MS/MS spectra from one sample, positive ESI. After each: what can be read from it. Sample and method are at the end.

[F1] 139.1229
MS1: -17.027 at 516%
41.0385 5 C3H5+ (loss of C5H10N2)
42.0337 2 C2H4N+ (loss of C6H11N)
43.0177 13
55.9502 2
57.0445 4 C2H5N2+ (loss of C6H10)
57.0697 17 C4H9+ (loss of C4H6N2)
77.0383 3
79.0541 2 C6H7+ (loss of C2H8N2)
82.0523 5
82.9573 2
83.0601 45 C4H7N2+ (loss of C4H8)
93.0445 4
96.0683 2
97.0645 5
107.9081 2
109.0759 5 C6H9N2+ (loss of C2H6)
121.0394 6
122.0963 4 C8H12N+ (loss of NH3)
123.0914 25 C7H11N2+ (loss of CH4)
124.0993 20
139.1227 100 C8H15N2+ precursor
ID: The ion is C8H15N2+. Confidence 0.99. Observed at 325 s. Energy setting: 35.
Structure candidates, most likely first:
5-tert-butyl-2-methyl-1H-imidazole, Cc1ncc(C(C)(C)C)[nH]1 as [M+H]+: 0.05
C4mim, CCCCn1cc[n+](C)c1 as [M]+: 0.04
2-tert-butyl-1,4-dihydropyrazine, CC(C)(C)C1=CNC=CN1 as [M+H]+: 0.03
not listed: 0.88

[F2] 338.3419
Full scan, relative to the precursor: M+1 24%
55.0541 55 C4H7+
57.0697 69 C4H9+
67.0540 21 C5H7+
69.0697 100 C5H9+
71.0853 33 C5H11+
81.0697 51 C6H9+
83.0853 79 C6H11+
93.0697 21 C7H9+
95.0853 53 C7H11+
97.0645 20 C6H9O+
97.1009 77 C7H13+
100.0754 21 C5H10NO+
107.0853 17 C8H11+
109.1010 31 C8H13+
111.1166 24 C8H15+
114.0912 26 C6H12NO+
121.1009 31 C9H13+
128.1067 19 C7H14NO+
135.1165 25 C10H15+
149.1320 22 C11H17+
303.3046 20
338.3415 70 C22H44NO+ precursor
ID: Lipid FA 22:1 amide (C22H43NO, [M+H]+), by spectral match. Class: fatty acid amide. Observed at 325 s. Energy setting: 35.

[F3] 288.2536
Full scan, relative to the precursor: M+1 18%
57.0697 9 C4H9+
70.0649 18 C4H8N+
71.0853 3 C5H11+
81.0697 1 C6H9+
85.1012 1 C6H13+
88.0755 67 C4H10NO+
95.0853 3 C7H11+
106.0860 100 C4H12NO2+
109.1010 1 C8H13+
208.0136 1
211.8861 1
227.2004 9 C14H27O2+ (loss of C2H7NO)
288.2533 6 C16H34NO3+ precursor
ID: Neutral formula C16H33NO3 ([M+H]+); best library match Lauryl diethanolamide, SMILES CCCCCCCCCCCC(=O)N(CCO)CCO. The spectrum does not place double bonds or branches. Belongs to Lipids and lipid-like molecules / Fatty Acyls. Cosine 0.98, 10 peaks. Observed at 326 s. Energy setting: 35.

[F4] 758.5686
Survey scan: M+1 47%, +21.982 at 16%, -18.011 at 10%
86.0963 12 C5H12N+
98.9840 1
124.9996 7 C2H6O4P+
184.0732 100 C5H15NO4P+
185.0766 1
758.5671 5 C42H81NO8P+ precursor
ID: phosphatidylcholine; PC 34:2; C42H80NO8P; [M+H]+. Observed at 327 s. Energy setting: 35.

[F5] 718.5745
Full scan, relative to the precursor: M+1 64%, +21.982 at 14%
86.0962 11 C5H12N+
98.9840 1
104.1068 1
124.9996 7 C2H6O4P+
184.0732 100 C5H15NO4P+
185.0764 2
718.5731 6 C40H81NO7P+ precursor
ID: Level 3: PC O-32:1 | C40H80NO7P | [M+H]+. Observed at 327 s. Energy setting: 35.

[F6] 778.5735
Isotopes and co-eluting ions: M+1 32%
71.0854 9 C5H11+
79.0541 13 C6H7+
81.0697 17 C6H9+
83.0854 6 C6H11+
85.1010 8 C6H13+
91.0541 14 C7H7+
93.0697 17 C7H9+
95.0854 17 C7H11+
105.0697 8 C8H9+
107.0854 8 C8H11+
109.1010 7 C8H13+
119.0853 8 C9H11+
121.1010 7 C9H13+
131.0854 8 C10H11+
184.0732 31 C5H15NO4P+
294.3155 9 C20H40N+
387.2890 100 C25H39O3+
388.2924 13
389.3042 26 C25H41O3+
390.2762 10 C20H41NO4P+
392.2920 30 C20H43NO4P+
637.5544 50 C43H73O3+
ID: The ion is C45H81NO7P+. Likely class: Glycerophospholipids. Confidence 0.99. Observed at 327 s. Energy setting: 35.

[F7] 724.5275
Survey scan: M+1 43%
69.0698 6 C5H9+
79.0541 11 C6H7+
81.0697 13 C6H9+
91.0541 15 C7H7+
93.0697 13 C7H9+
95.0854 14 C7H11+
97.0647 5 C6H9O+
105.0697 10 C8H9+
107.0854 6 C8H11+
117.0697 5 C9H9+
119.0854 11 C9H11+
121.1010 7 C9H13+
129.0544 6 C6H9O3+
131.0854 6 C10H11+
133.1010 8 C10H13+
203.1792 8 C15H23+
266.2840 14 C18H36N+
279.2680 5 C19H35O+
361.2733 100 C23H37O3+
362.2766 6
364.2607 45 C18H39NO4P+
583.5070 6 C39H67O3+
ID: Likely formula C41H74NO7P ([M+H]+, ion C41H75NO7P+). Likely class: Glycerophospholipids. Confidence 0.99. Observed at 327 s. Energy setting: 35.

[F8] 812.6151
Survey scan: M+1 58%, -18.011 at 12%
86.0963 12 C5H12N+
98.9840 1
124.9997 8 C2H6O4P+
184.0733 100 C5H15NO4P+
185.0765 4
ID: phosphatidylcholine; PC 38:3; C46H86NO8P; [M+H]+. Only the total of carbons and double bonds is known. Observed at 327 s. Energy setting: 35.

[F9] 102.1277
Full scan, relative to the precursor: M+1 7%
42.0337 1
43.0177 2
44.0493 4 C2H6N+ (loss of C4H10)
46.0650 8 C2H8N+ (loss of C4H8)
58.0649 34 C3H8N+ (loss of C3H8)
61.0282 3
72.0805 6 C4H10N+ (loss of C2H6)
74.0962 24 C4H12N+ (loss of C2H4)
102.1275 100 C6H16N+ precursor
ID: The ion is C6H16N+. Likely class: Organonitrogen compounds. Confidence 1.00. Observed at 328 s. Energy setting: 35.

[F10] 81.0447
40.0181 100 C2H2N+ (loss of C2H3N)
41.0385 23 C3H5+ (loss of CN2)
53.0235 9
54.0336 59 C3H4N+ (loss of HCN)
79.0541 12
81.0445 28 C4H5N2+ precursor
ID: The ion is C4H5N2+. Confidence 1.00. Observed at 328 s. Energy setting: 35.

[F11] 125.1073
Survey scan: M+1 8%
41.0385 4 C3H5+ (loss of C4H8N2)
42.0337 7 C2H4N+ (loss of C5H9N)
43.0177 2
48.9497 1
57.0697 16 C4H9+ (loss of C3H4N2)
69.0445 40 C3H5N2+ (loss of C4H8)
79.0539 1
83.0602 2 C4H7N2+ (loss of C3H6)
84.0442 3
84.0634 1
95.0601 7 C5H7N2+ (loss of C2H6)
96.0679 2
107.0601 1
109.0758 17 C6H9N2+ (loss of CH4)
110.0836 22
125.1070 100 C7H13N2+ precursor
ID: The ion is C7H13N2+. Likely class: Azoles. Confidence 1.00. Observed at 329 s. Energy setting: 35.

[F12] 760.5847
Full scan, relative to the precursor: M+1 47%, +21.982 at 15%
86.0963 12 C5H12N+
98.9840 1
104.1068 1
124.9996 7 C2H6O4P+
184.0732 100 C5H15NO4P+
185.0763 2
760.5833 7 C42H83NO8P+ precursor
ID: [M+H]+ of PC 34:1, C42H82NO8P (rule-based lipid annotation). Observed at 329 s. Energy setting: 35.

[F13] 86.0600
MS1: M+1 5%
41.0384 20 C3H5+ (loss of CH3NO)
42.0337 2
58.0649 34 C3H8N+ (loss of CO)
68.0492 100 C4H6N+ (loss of H2O)
86.0598 63 C4H8NO+ precursor
ID: Likely formula C4H7NO ([M+H]+, ion C4H8NO+). Confidence 0.91. Observed at 330 s. Energy setting: 35.

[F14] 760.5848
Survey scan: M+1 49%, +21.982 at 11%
71.0727 1
86.0962 12 C5H12N+
87.0995 2
98.9839 1
104.1067 1
124.9996 7 C2H6O4P+
184.0732 100 C5H15NO4P+
185.0766 15
186.0776 6
ID: Lipid: PC 34:1 (C42H82NO8P, [M+H]+). Sum composition; the individual chains are not resolved. Observed at 330 s. Energy setting: 35.

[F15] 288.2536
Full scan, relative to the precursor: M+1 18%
57.0697 9 C4H9+
57.9318 1
67.0540 1 C5H7+
70.0649 21 C4H8N+
71.0854 3 C5H11+
81.0697 1 C6H9+
88.0755 76 C4H10NO+
95.0852 4 C7H11+
96.8633 1
106.0860 100 C4H12NO2+
109.1010 2 C8H13+
117.0532 1
134.8722 1
227.2003 12 C14H27O2+ (loss of C2H7NO)
288.2528 5 C16H34NO3+ precursor
ID: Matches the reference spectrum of Lauryl diethanolamide. Formula C16H33NO3, ion [M+H]+, structure CCCCCCCCCCCC(=O)N(CCO)CCO. Chain isomers are possible. Belongs to Lipids and lipid-like molecules / Fatty Acyls. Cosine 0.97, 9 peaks. Observed at 330 s. Energy setting: 35.

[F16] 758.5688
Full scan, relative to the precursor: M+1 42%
86.0963 11 C5H12N+
104.1069 1
124.9997 7 C2H6O4P+
184.0733 100 C5H15NO4P+
185.0767 1
758.5682 6 C42H81NO8P+ precursor
ID: Lipid: PC 34:2 (C42H80NO8P, [M+H]+). Observed at 331 s. Energy setting: 35.

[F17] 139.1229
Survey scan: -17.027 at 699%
41.0384 6 C3H5+ (loss of C5H10N2)
42.0337 4 C2H4N+ (loss of C6H11N)
42.9864 3
43.0177 11
47.9783 3
57.0447 3 C2H5N2+ (loss of C6H10)
57.0697 15 C4H9+ (loss of C4H6N2)
70.9552 2
79.0540 4 C6H7+ (loss of C2H8N2)
82.0523 5
83.0601 44 C4H7N2+ (loss of C4H8)
93.0445 5
109.0757 3 C6H9N2+ (loss of C2H6)
114.1035 3
123.0913 17 C7H11N2+ (loss of CH4)
124.0993 18
126.1511 3
134.9816 3
139.1227 100 C8H15N2+ precursor
ID: The ion is C8H15N2+. Confidence 0.99. Observed at 332 s. Energy setting: 35.
Structure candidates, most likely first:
5-tert-butyl-2-methyl-1H-imidazole, Cc1ncc(C(C)(C)C)[nH]1 as [M+H]+: 0.05
C4mim, CCCCn1cc[n+](C)c1 as [M]+: 0.04
2-tert-butyl-1,4-dihydropyrazine, CC(C)(C)C1=CNC=CN1 as [M+H]+: 0.03
not listed: 0.88

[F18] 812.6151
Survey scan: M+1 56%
86.0963 13 C5H12N+
98.9840 1
104.1068 1
124.9996 8 C2H6O4P+
184.0732 100 C5H15NO4P+
185.0766 4
812.6137 6 C46H87NO8P+ precursor
ID: Fragments are those of a phosphatidylcholine. Mass fits PC 38:3, C46H86NO8P, as [M+H]+. Observed at 333 s. Energy setting: 35.

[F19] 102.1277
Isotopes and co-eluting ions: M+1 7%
42.0337 1
43.0177 3
44.0493 3 C2H6N+ (loss of C4H10)
46.0650 8 C2H8N+ (loss of C4H8)
58.0649 34 C3H8N+ (loss of C3H8)
61.0282 4
72.0805 6 C4H10N+ (loss of C2H6)
74.0962 23 C4H12N+ (loss of C2H4)
102.1275 100 C6H16N+ precursor
ID: The ion is C6H16N+. Likely class: Organonitrogen compounds. Confidence 1.00. Observed at 333 s. Energy setting: 35.

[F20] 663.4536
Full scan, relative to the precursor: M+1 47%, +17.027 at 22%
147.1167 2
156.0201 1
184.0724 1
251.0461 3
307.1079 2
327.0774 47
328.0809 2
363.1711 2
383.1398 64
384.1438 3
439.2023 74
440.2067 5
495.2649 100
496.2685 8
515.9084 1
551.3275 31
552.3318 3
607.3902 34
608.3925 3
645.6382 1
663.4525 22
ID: No confident match or formula. Observed at 333 s. Energy setting: 35.

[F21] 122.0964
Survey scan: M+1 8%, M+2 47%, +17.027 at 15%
41.0384 2 C3H5+ (loss of C5H7N)
42.0337 2 C2H4N+ (loss of C6H8)
53.0384 5 C4H5+ (loss of C4H7N)
55.0541 1 C4H7+ (loss of C4H5N)
65.0383 1 C5H5+ (loss of C3H7N)
66.0462 1
79.0540 14 C6H7+ (loss of C2H5N)
81.0445 1
81.0696 5 C6H9+ (loss of C2H3N)
95.0489 2
106.0648 3 C7H8N+ (loss of CH4)
107.0727 5 C7H9N+•
120.0805 1
122.0961 100 C8H12N+ precursor
ID: The ion is C8H12N+. Likely class: Pyridines and derivatives. Confidence 1.00. Observed at 333 s. Energy setting: 35.

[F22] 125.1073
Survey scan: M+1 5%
41.0385 4 C3H5+ (loss of C4H8N2)
42.0337 10 C2H4N+ (loss of C5H9N)
43.0177 2
43.0371 1
57.0697 18 C4H9+ (loss of C3H4N2)
69.0445 39 C3H5N2+ (loss of C4H8)
79.0541 1
81.0445 1
82.0524 1
83.0603 2 C4H7N2+ (loss of C3H6)
84.0442 3
84.0637 1
95.0601 8 C5H7N2+ (loss of C2H6)
96.0681 2
107.0600 1
109.0757 21 C6H9N2+ (loss of CH4)
110.0836 24
125.1070 100 C7H13N2+ precursor
ID: The ion is C7H13N2+. Likely class: Azoles. Confidence 1.00. Observed at 334 s. Energy setting: 35.

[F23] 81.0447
40.0180 71 C2H2N+ (loss of C2H3N)
41.0385 24 C3H5+ (loss of CN2)
54.0336 100 C3H4N+ (loss of HCN)
79.0541 32
81.0445 39 C4H5N2+ precursor
ID: The ion is C4H5N2+. Confidence 1.00. Observed at 334 s. Energy setting: 35.

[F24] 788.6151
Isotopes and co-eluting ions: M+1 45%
86.0963 12 C5H12N+
98.9840 1
124.9996 8 C2H6O4P+
184.0732 100 C5H15NO4P+
185.0764 3
788.6135 6 C44H87NO8P+ precursor
ID: Level 3: PC 36:1 | C44H86NO8P | [M+H]+. Observed at 334 s. Energy setting: 35.

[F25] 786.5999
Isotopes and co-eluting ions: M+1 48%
86.0963 12 C5H12N+
98.9840 1
104.1068 1
124.9996 7 C2H6O4P+
184.0732 100 C5H15NO4P+
185.0764 2
786.5988 7 C44H85NO8P+ precursor
ID: Level 3: PC 36:2 | C44H84NO8P | [M+H]+. Only the total of carbons and double bonds is known. Observed at 334 s. Energy setting: 35.

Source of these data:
Organism or sample type: Homo sapiens
Instrument: Thermo Orbitrap Fusion Lumos Tribrid
Run details: treatment: rapamycin (mTOR inhibitor); health: leukemia, short-term responder to CD19 CAR T therapy; method: HILIC positive mode; material: CAR-T cells; outcome: Short term responders
Study: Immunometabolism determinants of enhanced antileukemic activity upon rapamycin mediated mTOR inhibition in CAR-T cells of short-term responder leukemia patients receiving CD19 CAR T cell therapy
